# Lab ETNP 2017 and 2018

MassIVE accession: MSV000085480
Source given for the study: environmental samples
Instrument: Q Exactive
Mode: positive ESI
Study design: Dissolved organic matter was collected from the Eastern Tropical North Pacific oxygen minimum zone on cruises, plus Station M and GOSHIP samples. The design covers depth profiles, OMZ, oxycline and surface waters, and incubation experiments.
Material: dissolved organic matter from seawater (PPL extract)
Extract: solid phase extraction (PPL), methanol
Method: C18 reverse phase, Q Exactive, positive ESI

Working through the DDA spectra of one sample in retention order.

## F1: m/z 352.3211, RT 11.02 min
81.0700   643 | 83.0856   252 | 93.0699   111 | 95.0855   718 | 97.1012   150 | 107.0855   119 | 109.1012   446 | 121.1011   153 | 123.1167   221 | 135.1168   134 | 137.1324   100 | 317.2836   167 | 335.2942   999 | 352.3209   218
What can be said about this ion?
Peaks explained: 335.2942 C22H39O2+, 95.0855 C7H11+. Ion formula C22H42NO2+; adduct and structure open.

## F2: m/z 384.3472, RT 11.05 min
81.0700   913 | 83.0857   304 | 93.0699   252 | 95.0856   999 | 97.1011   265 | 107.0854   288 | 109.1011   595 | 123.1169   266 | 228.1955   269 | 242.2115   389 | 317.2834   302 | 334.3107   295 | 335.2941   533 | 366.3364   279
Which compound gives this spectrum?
Main product ions: 95.0856 C7H11+, 81.0700 C6H9+. Ion formula C23H46NO3+; adduct and structure open.

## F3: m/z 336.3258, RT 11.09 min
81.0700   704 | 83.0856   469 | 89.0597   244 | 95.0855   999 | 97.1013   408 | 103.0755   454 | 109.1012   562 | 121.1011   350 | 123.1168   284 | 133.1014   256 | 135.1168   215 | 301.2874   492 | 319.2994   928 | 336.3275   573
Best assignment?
Peaks explained: 319.2994 C22H39O+, 95.0855 C7H11+, 81.0700 C6H9+. Ion formula C22H42NO+; adduct and structure open.

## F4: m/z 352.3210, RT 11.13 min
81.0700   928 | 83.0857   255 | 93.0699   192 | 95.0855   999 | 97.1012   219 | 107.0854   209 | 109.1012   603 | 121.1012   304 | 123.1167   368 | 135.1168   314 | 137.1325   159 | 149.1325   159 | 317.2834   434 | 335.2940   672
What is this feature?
Main product ions: 95.0855 C7H11+, 81.0700 C6H9+. Ion formula C22H42NO2+; adduct and structure open.

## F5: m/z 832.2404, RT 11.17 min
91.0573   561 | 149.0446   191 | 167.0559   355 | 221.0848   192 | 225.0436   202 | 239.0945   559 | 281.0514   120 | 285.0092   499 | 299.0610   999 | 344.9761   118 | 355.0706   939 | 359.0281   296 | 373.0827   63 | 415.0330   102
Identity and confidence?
No confident match or formula.

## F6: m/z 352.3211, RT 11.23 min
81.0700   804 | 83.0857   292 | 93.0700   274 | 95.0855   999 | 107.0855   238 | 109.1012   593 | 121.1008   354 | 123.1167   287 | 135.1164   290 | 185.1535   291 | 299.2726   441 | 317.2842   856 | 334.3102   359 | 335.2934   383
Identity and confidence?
Assigned ions: 317.2842 C22H37O+, 109.1012 C8H13+, 95.0855 C7H11+, 81.0700 C6H9+. Ion formula C22H42NO2+; adduct and structure open.

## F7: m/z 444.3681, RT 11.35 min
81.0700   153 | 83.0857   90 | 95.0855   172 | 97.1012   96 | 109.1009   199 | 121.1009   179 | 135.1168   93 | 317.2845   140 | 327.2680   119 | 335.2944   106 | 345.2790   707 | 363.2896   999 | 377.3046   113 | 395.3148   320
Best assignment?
Peaks explained: 395.3148 C24H43O4+, 363.2896 C23H39O3+, 345.2790 C23H37O2+. Ion C25H50NO5+, likely [M+NH4]+ of C25H46O5; structure open.

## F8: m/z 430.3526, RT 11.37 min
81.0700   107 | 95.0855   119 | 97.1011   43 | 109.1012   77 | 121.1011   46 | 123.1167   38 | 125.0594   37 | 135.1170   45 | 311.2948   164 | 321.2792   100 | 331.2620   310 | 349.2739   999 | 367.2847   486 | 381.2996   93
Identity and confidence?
Fragments: 367.2847 C22H39O4+, 349.2739 C22H37O3+, 331.2620 C22H35O2+, 311.2948 C20H39O2+, 95.0855 C7H11+, 81.0700 C6H9+. Ion formula C24H48NO5+; adduct and structure open.

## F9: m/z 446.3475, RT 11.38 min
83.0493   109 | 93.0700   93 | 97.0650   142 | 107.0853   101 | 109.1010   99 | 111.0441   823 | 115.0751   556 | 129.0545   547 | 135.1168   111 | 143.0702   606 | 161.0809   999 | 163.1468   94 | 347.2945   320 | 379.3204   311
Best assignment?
Peaks explained: 161.0809 C7H13O4+, 143.0702 C7H11O3+, 111.0441 C6H7O2+. Ion C24H48NO6+, likely [M+NH4]+ of C24H44O6; structure open.

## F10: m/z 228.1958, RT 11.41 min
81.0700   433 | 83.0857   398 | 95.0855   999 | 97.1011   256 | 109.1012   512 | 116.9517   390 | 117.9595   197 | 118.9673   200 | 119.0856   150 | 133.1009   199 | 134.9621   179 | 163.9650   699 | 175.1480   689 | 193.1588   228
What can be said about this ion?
Fragment formulas: 175.1480 C13H19+, 109.1012 C8H13+, 95.0855 C7H11+, 81.0700 C6H9+. Ion formula C13H26NO2+; adduct and structure open.

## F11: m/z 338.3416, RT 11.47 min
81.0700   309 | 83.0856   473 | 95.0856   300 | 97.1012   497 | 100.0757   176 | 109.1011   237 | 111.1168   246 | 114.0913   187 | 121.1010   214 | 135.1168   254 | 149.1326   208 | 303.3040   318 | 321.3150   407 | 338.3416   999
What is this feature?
Ion formula C22H44NO+; adduct and structure open.

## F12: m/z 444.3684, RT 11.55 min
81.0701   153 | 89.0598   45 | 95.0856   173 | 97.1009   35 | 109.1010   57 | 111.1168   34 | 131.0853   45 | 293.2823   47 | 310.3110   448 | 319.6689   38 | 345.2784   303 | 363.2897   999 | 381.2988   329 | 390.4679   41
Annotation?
Fragment formulas: 363.2897 C23H39O3+, 310.3110 C20H40NO+. Ion formula C25H50NO5+; adduct and structure open.

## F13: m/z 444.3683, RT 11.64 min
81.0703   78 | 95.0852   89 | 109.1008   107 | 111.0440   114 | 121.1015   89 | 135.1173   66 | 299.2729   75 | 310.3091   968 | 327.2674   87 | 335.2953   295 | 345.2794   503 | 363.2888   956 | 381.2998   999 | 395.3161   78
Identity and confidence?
Fragment formulas: 381.2998 C23H41O4+, 310.3091 C20H40NO+. Ion formula C25H50NO5+; adduct and structure open.

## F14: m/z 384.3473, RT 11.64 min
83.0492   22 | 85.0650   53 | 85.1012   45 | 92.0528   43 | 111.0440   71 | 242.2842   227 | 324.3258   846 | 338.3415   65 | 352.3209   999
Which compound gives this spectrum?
Fragment formulas: 352.3209 C22H42NO2+, 338.3415 C22H44NO+, 324.3258 C21H42NO+, 242.2842 C16H36N+, 111.0440 C6H7O2+, 85.0650 C5H9O+. Ion C23H46NO3+, likely [M+H]+ of C23H45NO3; structure open.

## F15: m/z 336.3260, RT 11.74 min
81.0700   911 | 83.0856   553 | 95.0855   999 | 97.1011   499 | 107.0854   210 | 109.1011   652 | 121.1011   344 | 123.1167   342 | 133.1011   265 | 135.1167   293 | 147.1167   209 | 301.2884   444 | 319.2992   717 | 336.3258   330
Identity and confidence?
Peaks explained: 319.2992 C22H39O+, 109.1011 C8H13+, 97.1011 C7H13+, 95.0855 C7H11+, 83.0856 C6H11+, 81.0700 C6H9+. Ion formula C22H42NO+; adduct and structure open.

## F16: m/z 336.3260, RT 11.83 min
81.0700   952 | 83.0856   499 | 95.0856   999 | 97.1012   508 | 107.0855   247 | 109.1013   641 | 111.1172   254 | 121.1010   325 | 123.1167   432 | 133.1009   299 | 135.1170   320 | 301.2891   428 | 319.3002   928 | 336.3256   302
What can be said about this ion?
Main product ions: 319.3002 C22H39O+, 109.1013 C8H13+, 95.0856 C7H11+, 81.0700 C6H9+. Ion formula C22H42NO+; adduct and structure open.

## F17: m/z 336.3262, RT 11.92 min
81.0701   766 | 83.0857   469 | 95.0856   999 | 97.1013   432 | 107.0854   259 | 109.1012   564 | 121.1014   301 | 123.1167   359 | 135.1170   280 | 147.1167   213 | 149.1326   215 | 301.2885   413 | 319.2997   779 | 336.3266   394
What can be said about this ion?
Assigned ions: 319.2997 C22H39O+, 95.0856 C7H11+. Ion formula C22H42NO+; adduct and structure open.

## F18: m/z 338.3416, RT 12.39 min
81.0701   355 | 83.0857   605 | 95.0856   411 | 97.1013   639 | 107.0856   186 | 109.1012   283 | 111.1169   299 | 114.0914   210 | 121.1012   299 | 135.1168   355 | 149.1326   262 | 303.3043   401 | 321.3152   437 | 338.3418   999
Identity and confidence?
Ion formula C22H44NO+; adduct and structure open. Class: Fatty Acyls. May be an in-source fragment.

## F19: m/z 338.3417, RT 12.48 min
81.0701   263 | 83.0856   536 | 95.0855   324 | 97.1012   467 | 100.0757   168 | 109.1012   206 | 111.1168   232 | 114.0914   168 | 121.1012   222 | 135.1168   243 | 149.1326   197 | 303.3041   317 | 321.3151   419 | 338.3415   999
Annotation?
Main product ions: 321.3151 C22H41O+, 97.1012 C7H13+, 83.0856 C6H11+. Ion formula C22H44NO+; adduct and structure open. May be an in-source fragment.

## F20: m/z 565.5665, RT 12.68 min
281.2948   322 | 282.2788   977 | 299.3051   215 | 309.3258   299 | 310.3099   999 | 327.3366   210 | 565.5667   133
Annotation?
Main product ions: 327.3366 C20H43N2O+, 310.3099 C20H40NO+, 309.3258 C20H41N2+, 299.3051 C18H39N2O+, 282.2788 C18H36NO+, 281.2948 C18H37N2+. Ion formula C36H73N2O2+; adduct and structure open.
